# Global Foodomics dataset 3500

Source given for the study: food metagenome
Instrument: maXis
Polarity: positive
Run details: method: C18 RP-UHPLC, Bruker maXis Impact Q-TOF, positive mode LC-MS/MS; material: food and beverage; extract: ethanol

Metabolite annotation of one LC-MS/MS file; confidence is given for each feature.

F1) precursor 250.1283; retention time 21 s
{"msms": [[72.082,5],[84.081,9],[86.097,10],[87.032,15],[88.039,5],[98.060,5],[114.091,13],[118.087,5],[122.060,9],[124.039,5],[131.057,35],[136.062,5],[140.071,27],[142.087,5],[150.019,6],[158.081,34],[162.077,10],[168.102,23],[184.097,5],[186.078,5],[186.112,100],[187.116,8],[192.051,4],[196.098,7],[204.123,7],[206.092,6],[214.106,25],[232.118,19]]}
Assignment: Likely formula C10H19NO6 ([M+H]+, ion C10H20NO6+).
Chance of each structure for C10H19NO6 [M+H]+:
0.07 Conagenin, CC(O)C(C)C(O)C(=O)NC(C)(CO)C(=O)O
0.06 CC(C)C(NCC(=O)C(O)C(O)CO)C(=O)O
0.03 CC(C)C(NC(=O)CC(O)C(O)CO)C(=O)O (in silico)
0.84 other
Peaks:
72.082: C4H10N+
84.081: C5H10N+
86.097: C5H12N+
88.039: C3H6NO2+
98.060: C5H8NO+
114.091: C6H12NO+
118.087: C5H12NO2+
122.060: C7H8NO+
124.039: C6H6NO2+
140.071: C7H10NO2+
142.087: C7H12NO2+
158.081: C7H12NO3+
162.077: C6H12NO4+
168.102: C9H14NO2+
184.097: C9H14NO3+
186.112: C9H16NO3+
204.123: C9H18NO4+
214.106: C10H16NO4+
232.118: C10H18NO5+

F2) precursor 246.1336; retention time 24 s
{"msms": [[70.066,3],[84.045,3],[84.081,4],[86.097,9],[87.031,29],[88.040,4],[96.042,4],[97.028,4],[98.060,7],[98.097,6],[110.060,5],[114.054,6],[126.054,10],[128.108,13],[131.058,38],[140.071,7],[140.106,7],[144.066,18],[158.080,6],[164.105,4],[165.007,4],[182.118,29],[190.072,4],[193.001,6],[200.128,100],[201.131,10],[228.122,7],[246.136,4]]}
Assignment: Likely formula C11H19NO5 ([M+H]+, ion C11H20NO5+).
Chance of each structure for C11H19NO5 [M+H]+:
0.39 CC(C)CC(C(=O)O)N1CC(O)CC1C(=O)O
0.03 CC(=O)C(CCC(=O)O)NC(C(=O)O)C(C)C (in silico)
0.58 other
Peaks:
86.097: C5H12N+
97.028: C5H5O2+
98.060: C5H8NO+
98.097: C6H12N+
110.060: C6H8NO+
114.054: C5H8NO2+
126.054: C6H8NO2+
128.108: C7H14NO+
140.071: C7H10NO2+
140.106: C8H14NO+
144.066: C6H10NO3+
158.080: C7H12NO3+
182.118: C10H16NO2+
200.128: C10H18NO3+
228.122: C11H18NO4+

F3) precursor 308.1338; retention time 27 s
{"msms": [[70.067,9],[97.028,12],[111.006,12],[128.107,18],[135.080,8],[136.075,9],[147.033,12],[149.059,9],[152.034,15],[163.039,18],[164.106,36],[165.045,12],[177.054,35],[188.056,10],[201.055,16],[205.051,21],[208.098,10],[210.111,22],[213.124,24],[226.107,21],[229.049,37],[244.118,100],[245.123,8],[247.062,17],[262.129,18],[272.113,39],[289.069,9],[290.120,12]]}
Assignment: Likely formula C12H21NO8 ([M+H]+, ion C12H22NO8+).
Chance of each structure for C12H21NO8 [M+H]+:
0.10 CC(C)CC(NC(=O)C(O)C(O)C(O)C(O)C=O)C(=O)O (in silico)
0.06 CC(C)CC(NC(=O)C1OC(O)C(O)C(O)C1O)C(=O)O (in silico)
0.84 other
Peaks:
97.028: C5H5O2+
128.107: C7H14NO+
135.080: C9H11O+
136.075: C8H10NO+
149.059: C9H9O2+
152.034: C7H6NO3+
163.039: C9H7O3+
177.054: C10H9O3+
226.107: C11H16NO4+
244.118: C11H18NO5+
262.129: C11H20NO6+
272.113: C12H18NO6+

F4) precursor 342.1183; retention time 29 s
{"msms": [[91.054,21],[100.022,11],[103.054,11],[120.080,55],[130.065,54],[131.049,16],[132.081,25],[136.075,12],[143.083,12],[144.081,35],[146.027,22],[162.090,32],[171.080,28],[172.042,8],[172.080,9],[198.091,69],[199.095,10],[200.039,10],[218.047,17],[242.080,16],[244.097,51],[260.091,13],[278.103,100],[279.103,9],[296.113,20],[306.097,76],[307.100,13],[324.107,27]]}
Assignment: Likely formula C15H19NO8 ([M+H]+, ion C15H20NO8+).
Chance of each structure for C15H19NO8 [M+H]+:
0.13 O=C(O)C(Cc1ccccc1)NCC(=O)C(O)C(O)C(O)C(=O)O
0.11 O=C(O)C(Cc1ccccc1)NC(=O)C1OC(O)C(O)C(O)C1O (in silico)
0.76 other
Peaks:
91.054: C7H7+
103.054: C8H7+
120.080: C8H10N+
130.065: C9H8N+
131.049: C9H7O+
132.081: C9H10N+
136.075: C8H10NO+
144.081: C10H10N+
162.090: C10H12NO+
171.080: C12H11O+
198.091: C13H12NO+
200.039: C4H10NO8+
242.080: C14H12NO3+
244.097: C14H14NO3+
260.091: C14H14NO4+
278.103: C14H16NO5+
296.113: C14H18NO6+
306.097: C15H16NO6+
324.107: C15H18NO7+

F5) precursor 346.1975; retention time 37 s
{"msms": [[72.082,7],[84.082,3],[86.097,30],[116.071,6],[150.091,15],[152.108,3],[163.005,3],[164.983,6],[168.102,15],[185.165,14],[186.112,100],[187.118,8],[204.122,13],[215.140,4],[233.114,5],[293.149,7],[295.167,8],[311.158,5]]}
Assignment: Likely formula C15H27N3O6 ([M+H]+, ion C15H28N3O6+).
Peaks:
86.097: C5H12N+
116.071: C5H10NO2+
150.091: C9H12NO+
168.102: C9H14NO2+
185.165: C10H21N2O+
186.112: C9H16NO3+
204.122: C9H18NO4+
293.149: C15H21N2O4+
